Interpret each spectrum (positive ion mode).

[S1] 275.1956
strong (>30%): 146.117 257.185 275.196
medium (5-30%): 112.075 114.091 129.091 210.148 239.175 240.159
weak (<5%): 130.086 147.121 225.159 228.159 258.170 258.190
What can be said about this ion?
The ion is C13H27N2O4+. (p = 1.00). Retention 165 s.
Peaks: 275.196 precursor; 258.170 C13H24NO4+ loss of NH3; 257.185 C13H25N2O3+ loss of H2O; 240.159 C13H22NO3+ loss of H2O + NH3; 239.175 C13H23N2O2+ loss of 2 H2O; 225.159 C12H21N2O2+ loss of CH6O2; 210.148 C12H20NO2+ loss of CH7NO2; 146.117 C7H16NO2+ loss of C6H11NO2; 130.086 C6H12NO2+ loss of C7H15NO2; 129.091 C7H13O2+ loss of C6H14N2O2; 114.091 C6H12NO+ loss of C7H15NO3; 112.075 C6H10NO+ loss of C7H17NO3

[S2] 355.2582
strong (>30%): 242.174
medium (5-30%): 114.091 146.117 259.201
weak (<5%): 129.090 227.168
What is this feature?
Unknown. Retention 167 s.

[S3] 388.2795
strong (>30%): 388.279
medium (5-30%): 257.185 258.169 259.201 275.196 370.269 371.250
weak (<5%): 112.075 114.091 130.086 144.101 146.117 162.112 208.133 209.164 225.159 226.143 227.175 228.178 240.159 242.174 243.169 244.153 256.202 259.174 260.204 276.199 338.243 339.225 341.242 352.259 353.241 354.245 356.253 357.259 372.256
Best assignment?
C19H38N3O5+; most likely C19H37N3O5 as [M+H]+. No structure assigned. (p = 0.97). Retention 168 s.
Peaks: 388.279 precursor; 370.269 C19H36N3O4+ loss of H2O; 356.253 C18H34N3O4+ loss of CH4O; 353.241 C19H33N2O4+ loss of H2O + NH3; 352.259 C19H34N3O3+ loss of 2 H2O; 341.242 C18H33N2O4+ loss of CH5NO; 338.243 C18H32N3O3+ loss of CH6O2; 275.196 C13H27N2O4+ loss of C6H11NO; 259.201 C13H27N2O3+ loss of C6H11NO2; 258.169 C13H24NO4+ loss of C6H14N2O; 257.185 C13H25N2O3+ loss of C6H13NO2; 243.169 C12H23N2O3+ loss of C7H15NO2; 242.174 C13H24NO3+ loss of C6H14N2O2; 240.159 C13H22NO3+ loss of C6H16N2O2; 227.175 C12H23N2O2+ loss of C7H15NO3; 226.143 C12H20NO3+ loss of C7H18N2O2; 225.159 C12H21N2O2+ loss of C7H17NO3; 209.164 C12H21N2O+ loss of C7H17NO4; 208.133 C12H18NO2+ loss of C7H20N2O3; 162.112 C7H16NO3+; 146.117 C7H16NO2+; 114.091 C6H12NO+

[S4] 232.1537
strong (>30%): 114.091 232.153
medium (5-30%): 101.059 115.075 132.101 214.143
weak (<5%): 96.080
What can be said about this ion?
The ion is C11H22NO4+. (p = 1.00). Retention 168 s.
Peaks: 232.153 precursor; 214.143 C11H20NO3+ loss of H2O; 132.101 C6H14NO2+ loss of C5H8O2; 115.075 C6H11O2+ loss of C5H11NO2; 114.091 C6H12NO+ loss of C5H10O3; 101.059 C5H9O2+ loss of C6H13NO2

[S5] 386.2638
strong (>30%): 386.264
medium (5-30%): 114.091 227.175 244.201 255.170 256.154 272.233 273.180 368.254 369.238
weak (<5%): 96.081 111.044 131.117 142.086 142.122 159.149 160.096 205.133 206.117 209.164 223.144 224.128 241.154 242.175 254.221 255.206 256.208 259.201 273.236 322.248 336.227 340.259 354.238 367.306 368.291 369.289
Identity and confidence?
C19H36N3O5+; most likely C19H35N3O5 as [M+H]+. No structure assigned. Likely class: Carboxylic acids and derivatives. (p = 0.95). Retention 179 s.
Peaks: 386.264 precursor; 369.238 C19H33N2O5+ loss of NH3; 368.254 C19H34N3O4+ loss of H2O; 354.238 C18H32N3O4+ loss of CH4O; 340.259 C18H34N3O3+ loss of CH2O2; 336.227 C18H30N3O3+ loss of CH6O2; 322.248 C18H32N3O2+ loss of CH2O2 + H2O; 273.180 C13H25N2O4+ loss of C6H11NO; 272.233 C14H30N3O2+ loss of C5H6O3; 259.201 C13H27N2O3+ loss of C6H9NO2; 256.154 C13H22NO4+ loss of C6H14N2O; 255.206 C14H27N2O2+ loss of C5H9NO3; 255.170 C13H23N2O3+ loss of C6H13NO2; 254.221 C14H28N3O+ loss of C5H8O4; 244.201 C12H26N3O2+ loss of C7H10O3; 242.175 C13H24NO3+ loss of C6H12N2O2; 241.154 C12H21N2O3+ loss of C7H15NO2; 227.175 C12H23N2O2+ loss of C7H13NO3; 224.128 C12H18NO3+ loss of C7H18N2O2; 223.144 C12H19N2O2+ loss of C7H17NO3; 209.164 C12H21N2O+ loss of C7H15NO4; 206.117 C12H16NO2+ loss of C7H20N2O3; 205.133 C12H17N2O+ loss of C7H19NO4; 160.096 C7H14NO3+; 159.149 C8H19N2O+; 142.122 C8H16NO+; 142.086 C7H12NO2+; 131.117 C6H15N2O+; 114.091 C6H12NO+; 111.044 C6H7O2+; 96.081 C6H10N+

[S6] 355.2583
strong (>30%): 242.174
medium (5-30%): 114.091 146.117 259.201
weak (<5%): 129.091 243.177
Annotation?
The ion is C19H35N2O4+. (p = 0.93). Retention 183 s.
Peaks: 259.201 C13H27N2O3+ loss of C6H8O; 242.174 C13H24NO3+ loss of C6H11NO; 146.117 C7H16NO2+; 114.091 C6H12NO+

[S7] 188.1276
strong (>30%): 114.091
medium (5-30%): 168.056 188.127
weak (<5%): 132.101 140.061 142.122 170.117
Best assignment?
C9H18NO3+; most likely C9H17NO3 as [M+H]+. No structure assigned. (p = 0.89). Retention 184 s.
Peaks: 188.127 precursor; 132.101 C6H14NO2+ loss of C3H4O; 114.091 C6H12NO+ loss of C3H6O2

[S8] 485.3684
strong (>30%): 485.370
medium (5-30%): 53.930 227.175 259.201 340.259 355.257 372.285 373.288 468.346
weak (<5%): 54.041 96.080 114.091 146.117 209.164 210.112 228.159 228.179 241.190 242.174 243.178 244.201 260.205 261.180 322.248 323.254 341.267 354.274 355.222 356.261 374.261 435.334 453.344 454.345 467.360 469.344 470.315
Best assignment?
C25H49N4O5+; most likely C25H48N4O5 as [M+H]+. No structure assigned. (p = 0.98). Retention 187 s.
Candidates for C25H48N4O5 [M+H]+, with the chance of each: COC(=O)CCCCCNC(=O)CCCCCNC(=O)CCCCCNC(=O)CCCCCN (in silico) 0.21; none of these 0.79
Peaks: 485.370 precursor; 372.285 C19H38N3O4+ loss of C6H11NO; 355.257 C19H35N2O4+ loss of C6H14N2O; 354.274 C19H36N3O3+ loss of C6H13NO2; 341.267 C20H37O4+ loss of C5H12N4O; 340.259 C18H34N3O3+ loss of C7H15NO2; 322.248 C18H32N3O2+ loss of C7H17NO3; 259.201 C13H27N2O3+; 244.201 C12H26N3O2+; 242.174 C13H24NO3+; 241.190 C13H25N2O2+; 228.159 C12H22NO3+; 227.175 C12H23N2O2+; 210.112 C11H16NO3+; 209.164 C12H21N2O+; 114.091 C6H12NO+

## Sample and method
Source given for the study: environmental samples
Mass spectrometer: Q Exactive
Study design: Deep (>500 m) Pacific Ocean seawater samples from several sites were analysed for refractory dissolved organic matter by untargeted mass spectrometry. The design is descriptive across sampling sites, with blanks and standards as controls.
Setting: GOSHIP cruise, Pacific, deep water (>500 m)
Material: deep seawater dissolved organic matter
Title: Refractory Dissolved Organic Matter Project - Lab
